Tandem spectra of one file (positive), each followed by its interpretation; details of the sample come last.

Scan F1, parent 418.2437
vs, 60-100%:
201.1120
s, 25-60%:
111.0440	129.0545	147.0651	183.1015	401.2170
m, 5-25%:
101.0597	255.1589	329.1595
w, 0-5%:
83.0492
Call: C20H32O8, [M+NH4]+: (AA-BD)2 cylic or an isomer (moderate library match). C1CCOC(=O)CCCCC(=O)OCCCCOC(=O)CCCCC(=O)OC1. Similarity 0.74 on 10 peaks. Retention time: 645 s.
Peaks: m/z 401.2170 C20H33O8+ | m/z 255.1589 C14H23O4+ | m/z 201.1120 C10H17O4+ | m/z 183.1015 C10H15O3+ | m/z 147.0651 C6H11O4+ | m/z 129.0545 C6H9O3+ | m/z 111.0440 C6H7O2+ | m/z 101.0597 C5H9O2+ | m/z 83.0492 C5H7O+

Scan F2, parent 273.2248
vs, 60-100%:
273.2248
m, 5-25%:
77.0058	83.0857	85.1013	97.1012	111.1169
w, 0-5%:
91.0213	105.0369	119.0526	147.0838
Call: Likely formula C16H32OS ([M+H]+, ion C16H33OS+). Confidence 0.90. Retention time: 646 s.
Peaks: m/z 273.2248 C16H33OS+ precursor | m/z 147.0838 C7H15OS+ | m/z 119.0526 C5H11OS+ | m/z 111.1169 C8H15+ | m/z 105.0369 C4H9OS+ | m/z 97.1012 C7H13+ | m/z 91.0213 C3H7OS+ | m/z 85.1013 C6H13+ | m/z 83.0857 C6H11+ | m/z 77.0058 C2H5OS+

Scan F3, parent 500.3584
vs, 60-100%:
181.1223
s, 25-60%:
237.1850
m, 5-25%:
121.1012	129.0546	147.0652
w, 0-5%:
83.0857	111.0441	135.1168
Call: Best ion formula, uncertain: C27H50NO7+. Confidence 0.71. Retention time: 648 s.
Peaks: m/z 237.1850 C15H25O2+ | m/z 181.1223 C11H17O2+ | m/z 147.0652 C6H11O4+ | m/z 135.1168 C10H15+ | m/z 129.0546 C6H9O3+ | m/z 121.1012 C9H13+ | m/z 111.0441 C6H7O2+ | m/z 83.0857 C6H11+

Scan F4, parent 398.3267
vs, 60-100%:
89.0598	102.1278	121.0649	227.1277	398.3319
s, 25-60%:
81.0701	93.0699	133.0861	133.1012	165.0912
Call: Ion formula C23H44NO4+; adduct and structure open. Confidence 0.97. Retention time: 648 s.
Peaks: m/z 227.1277 C12H19O4+ | m/z 165.0912 C10H13O2+ | m/z 121.0649 C8H9O+ | m/z 93.0699 C7H9+ | m/z 81.0701 C6H9+

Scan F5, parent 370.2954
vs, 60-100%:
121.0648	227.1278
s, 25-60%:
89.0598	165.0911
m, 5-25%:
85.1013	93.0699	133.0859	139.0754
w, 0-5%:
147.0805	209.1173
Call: Likely formula C21H36O4 ([M+NH4]+, ion C21H40NO4+). Likely class: Phenol ethers. Confidence 0.99. Retention time: 649 s.
Peaks: m/z 227.1278 C12H19O4+ | m/z 165.0911 C10H13O2+ | m/z 147.0805 C10H11O+ | m/z 139.0754 C8H11O2+ | m/z 121.0648 C8H9O+ | m/z 93.0699 C7H9+ | m/z 85.1013 C6H13+
Chance of each structure for C21H36O4 [M+NH4]+: CCCCCCC(C)(C)c1ccc(OCCOCCOCCO)cc1, p=29% | something else, p=71%

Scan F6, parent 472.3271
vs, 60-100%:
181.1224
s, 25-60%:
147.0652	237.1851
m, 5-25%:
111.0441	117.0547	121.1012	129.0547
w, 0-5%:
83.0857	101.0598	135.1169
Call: Ion formula C25H46NO7+; adduct and structure open. Confidence 0.93. Retention time: 649 s.
Peaks: m/z 237.1851 C15H25O2+ | m/z 181.1224 C11H17O2+ | m/z 147.0652 C6H11O4+ | m/z 135.1169 C10H15+ | m/z 129.0547 C6H9O3+ | m/z 121.1012 C9H13+ | m/z 117.0547 C5H9O3+ | m/z 111.0441 C6H7O2+ | m/z 83.0857 C6H11+

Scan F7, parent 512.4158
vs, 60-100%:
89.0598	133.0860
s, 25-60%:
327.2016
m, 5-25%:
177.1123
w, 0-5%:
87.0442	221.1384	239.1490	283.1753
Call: Likely formula C26H54O8 ([M+NH4]+, ion C26H58NO8+). Likely class: Organooxygen compounds. Confidence 0.96. Retention time: 654 s.
Peaks: m/z 327.2016 C14H31O8+ | m/z 283.1753 C12H27O7+ | m/z 239.1490 C10H23O6+ | m/z 177.1123 C8H17O4+ | m/z 89.0598 C4H9O2+
Chance of each structure for C26H54O8 [M+NH4]+: Dodecylheptaglycol, CCCCCCCCCCCCOCCOCCOCCOCCOCCOCCOCCO, p=30% | CCCCCCCCCCC(C)OCCOCCOCCOCCOCCOCCOCCO (in silico), p=5% | something else, p=65%

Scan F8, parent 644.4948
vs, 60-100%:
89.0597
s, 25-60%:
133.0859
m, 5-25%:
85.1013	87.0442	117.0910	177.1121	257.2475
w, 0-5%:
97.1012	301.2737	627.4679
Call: Level 3: related to the [M+NH4]+ ion of Polidocanol, CCCCCCCCCCCCOCCOCCOCCOCCOCCOCCOCCOCCOCCO, with +C2H4O (+44.0262 Da). Formula C32H66O11, [M+NH4]+. The formula is firmer than the structure. Retention time: 655 s.
Peaks: m/z 627.4679 C32H67O11+ | m/z 301.2737 C18H37O3+ | m/z 257.2475 C16H33O2+ | m/z 177.1121 C8H17O4+ | m/z 117.0910 C6H13O2+ | m/z 97.1012 C7H13+ | m/z 89.0597 C4H9O2+ | m/z 87.0442 C4H7O2+ | m/z 85.1013 C6H13+

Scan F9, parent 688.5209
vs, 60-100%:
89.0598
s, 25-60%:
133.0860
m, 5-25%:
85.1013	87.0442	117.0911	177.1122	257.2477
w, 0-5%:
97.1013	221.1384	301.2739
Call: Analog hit: Polidocanol | CCCCCCCCCCCCOCCOCCOCCOCCOCCOCCOCCOCCOCCO | [M+NH4]+ | delta +88.0524 | +C4H8O2. That gives C34H70O12 ([M+NH4]+). The link is tentative. Retention time: 655 s.
Peaks: m/z 301.2739 C18H37O3+ | m/z 257.2477 C16H33O2+ | m/z 221.1384 C10H21O5+ | m/z 177.1122 C8H17O4+ | m/z 117.0911 C6H13O2+ | m/z 97.1013 C7H13+ | m/z 89.0598 C4H9O2+ | m/z 87.0442 C4H7O2+ | m/z 85.1013 C6H13+

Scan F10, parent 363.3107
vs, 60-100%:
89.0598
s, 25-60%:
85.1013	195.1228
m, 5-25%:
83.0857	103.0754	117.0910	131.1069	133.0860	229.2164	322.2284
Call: Ion formula C20H43O5+; adduct and structure open. Likely class: Organooxygen compounds. Confidence 1.00. Retention time: 655 s.
Peaks: m/z 229.2164 C14H29O2+ | m/z 195.1228 C8H19O5+ | m/z 131.1069 C7H15O2+ | m/z 117.0910 C6H13O2+ | m/z 103.0754 C5H11O2+ | m/z 85.1013 C6H13+ | m/z 83.0857 C6H11+

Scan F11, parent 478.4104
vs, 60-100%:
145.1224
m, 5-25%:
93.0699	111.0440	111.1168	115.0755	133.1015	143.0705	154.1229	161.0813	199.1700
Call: Ion formula C26H56NO6+; adduct and structure open. This ion alone may not settle the call. Confidence 0.95. Retention time: 657 s.
Peaks: m/z 199.1700 C12H23O2+ | m/z 161.0813 C7H13O4+ | m/z 154.1229 C9H16NO+ | m/z 145.1224 C8H17O2+ | m/z 143.0705 C7H11O3+ | m/z 115.0755 C6H11O2+ | m/z 111.1168 C8H15+ | m/z 111.0440 C6H7O2+ | m/z 93.0699 C7H9+

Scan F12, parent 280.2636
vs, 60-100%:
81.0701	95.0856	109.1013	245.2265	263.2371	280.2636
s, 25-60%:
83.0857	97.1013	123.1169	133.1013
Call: Ion formula C18H34NO+; adduct and structure open. Likely class: Fatty Acyls. Confidence 0.99. Retention time: 658 s.
Peaks: m/z 280.2636 C18H34NO+ precursor | m/z 263.2371 C18H31O+ | m/z 245.2265 C18H29+ | m/z 123.1169 C9H15+ | m/z 109.1013 C8H13+ | m/z 97.1013 C7H13+ | m/z 95.0856 C7H11+ | m/z 83.0857 C6H11+ | m/z 81.0701 C6H9+

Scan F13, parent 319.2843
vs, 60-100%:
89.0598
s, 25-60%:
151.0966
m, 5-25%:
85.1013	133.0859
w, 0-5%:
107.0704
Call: [M+H]+ of C18H38O4. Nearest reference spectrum Triethylene Glycol Monododecyl Ether, CCCCCCCCCCCCOCCOCCOCCO; the fit is partial, so an isomer is as likely. Chain isomers are possible. Retention time: 660 s.
Peaks: m/z 151.0966 C6H15O4+ | m/z 107.0704 C4H11O3+ | m/z 85.1013 C6H13+

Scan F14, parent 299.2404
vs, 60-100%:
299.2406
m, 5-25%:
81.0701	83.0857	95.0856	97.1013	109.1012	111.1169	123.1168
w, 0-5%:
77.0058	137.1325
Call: Likely formula C18H34OS ([M+H]+, ion C18H35OS+). Confidence 0.91. Retention time: 662 s.
Peaks: m/z 299.2406 C18H35OS+ precursor | m/z 137.1325 C10H17+ | m/z 123.1168 C9H15+ | m/z 111.1169 C8H15+ | m/z 109.1012 C8H13+ | m/z 97.1013 C7H13+ | m/z 95.0856 C7H11+ | m/z 83.0857 C6H11+ | m/z 81.0701 C6H9+ | m/z 77.0058 C2H5OS+

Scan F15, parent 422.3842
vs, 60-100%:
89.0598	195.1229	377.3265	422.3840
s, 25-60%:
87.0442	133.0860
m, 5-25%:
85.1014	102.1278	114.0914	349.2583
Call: Likely formula C23H48O5 ([M+NH4]+, ion C23H52NO5+). Confidence 0.93. Retention time: 663 s.
Peaks: m/z 422.3840 C23H52NO5+ precursor | m/z 377.3265 C21H45O5+ | m/z 195.1229 C8H19O5+ | m/z 87.0442 C4H7O2+ | m/z 85.1014 C6H13+
Chance of each structure for C23H48O5 [M+NH4]+: 2-[2-[2-(2-pentadecoxyethoxy)ethoxy]ethoxy]ethanol, CCCCCCCCCCCCCCCOCCOCCOCCOCCO, p=45% | CCCCCCCCCCCC(C)CCOCCOCCOCCOCCO (in silico), p=3% | something else, p=52%

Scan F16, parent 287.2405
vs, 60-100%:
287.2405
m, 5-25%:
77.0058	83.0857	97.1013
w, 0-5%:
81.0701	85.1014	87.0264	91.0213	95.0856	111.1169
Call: Likely formula C17H34OS ([M+H]+, ion C17H35OS+). Confidence 0.95. Retention time: 664 s.
Peaks: m/z 287.2405 C17H35OS+ precursor | m/z 111.1169 C8H15+ | m/z 97.1013 C7H13+ | m/z 95.0856 C7H11+ | m/z 91.0213 C3H7OS+ | m/z 87.0264 C4H7S+ | m/z 85.1014 C6H13+ | m/z 83.0857 C6H11+ | m/z 81.0701 C6H9+ | m/z 77.0058 C2H5OS+

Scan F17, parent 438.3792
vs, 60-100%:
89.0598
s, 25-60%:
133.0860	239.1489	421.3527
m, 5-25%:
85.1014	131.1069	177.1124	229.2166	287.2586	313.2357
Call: Likely formula C23H48O6 ([M+NH4]+, ion C23H52NO6+). Likely class: Organooxygen compounds. Confidence 0.97. Retention time: 664 s.
Peaks: m/z 421.3527 C23H49O6+ | m/z 239.1489 C10H23O6+ | m/z 229.2166 C14H29O2+ | m/z 131.1069 C7H15O2+ | m/z 85.1014 C6H13+
Chance of each structure for C23H48O6 [M+NH4]+: 2-[2-[2-[2-(2-tridecoxyethoxy)ethoxy]ethoxy]ethoxy]ethanol, CCCCCCCCCCCCCOCCOCCOCCOCCOCCO, p=30% | something else, p=70%

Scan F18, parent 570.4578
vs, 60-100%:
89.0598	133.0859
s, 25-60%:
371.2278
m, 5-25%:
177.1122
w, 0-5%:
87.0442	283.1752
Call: Likely formula C29H60O9 ([M+NH4]+, ion C29H64NO9+). Likely class: Organooxygen compounds. Confidence 0.96. Retention time: 666 s.
Peaks: m/z 371.2278 C16H35O9+ | m/z 177.1122 C8H17O4+ | m/z 89.0598 C4H9O2+
Chance of each structure for C29H60O9 [M+NH4]+: CCCCCCCCCCCC(C)OCCOCCOCCOCCOCCOCCOCCOCCO, p=26% | CCCCCCCCCCCCCOCCOCCOCCOCCOCCOCCOCCOCCO, p=14% | CCCCCCCCCCC(CC)OCCOCCOCCOCCOCCOCCOCCOCCO (in silico), p=4% | CCCCCCC(CCCCCC)OCCOCCOCCOCCOCCOCCOCCOCCO (in silico), p=3% | something else, p=53%

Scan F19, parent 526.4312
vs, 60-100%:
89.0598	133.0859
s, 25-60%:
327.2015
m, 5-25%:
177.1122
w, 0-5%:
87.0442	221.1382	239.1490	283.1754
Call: Likely formula C27H56O8 ([M+NH4]+, ion C27H60NO8+). Likely class: Organooxygen compounds. Confidence 0.99. Retention time: 666 s.
Peaks: m/z 327.2015 C14H31O8+ | m/z 239.1490 C10H23O6+
Chance of each structure for C27H56O8 [M+NH4]+: CCCCCCCCCCCCCOCCOCCOCCOCCOCCOCCOCCO, p=19% | CCCCCCCCCCCC(C)OCCOCCOCCOCCOCCOCCOCCO (in silico), p=10% | something else, p=71%

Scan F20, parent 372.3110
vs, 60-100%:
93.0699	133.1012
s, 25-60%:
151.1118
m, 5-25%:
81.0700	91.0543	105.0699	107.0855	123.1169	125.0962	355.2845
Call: Likely formula C21H38O4 ([M+NH4]+, ion C21H42NO4+). Confidence 0.77. Retention time: 667 s.
Peaks: m/z 355.2845 C21H39O4+ | m/z 151.1118 C10H15O+ | m/z 125.0962 C8H13O+ | m/z 123.1169 C9H15+ | m/z 107.0855 C8H11+ | m/z 105.0699 C8H9+ | m/z 93.0699 C7H9+ | m/z 91.0543 C7H7+ | m/z 81.0700 C6H9+

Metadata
Source given for the study: environmental samples
MS platform: Q Exactive
Preparation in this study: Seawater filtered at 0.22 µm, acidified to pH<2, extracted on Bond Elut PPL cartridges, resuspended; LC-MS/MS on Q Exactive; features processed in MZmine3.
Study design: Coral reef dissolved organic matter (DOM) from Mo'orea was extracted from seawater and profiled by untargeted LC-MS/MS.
Setting: coral reef, Mo'orea
Material: seawater DOM (PPL extract)
Method: Q Exactive LC-MS/MS, PPL extract
Dataset: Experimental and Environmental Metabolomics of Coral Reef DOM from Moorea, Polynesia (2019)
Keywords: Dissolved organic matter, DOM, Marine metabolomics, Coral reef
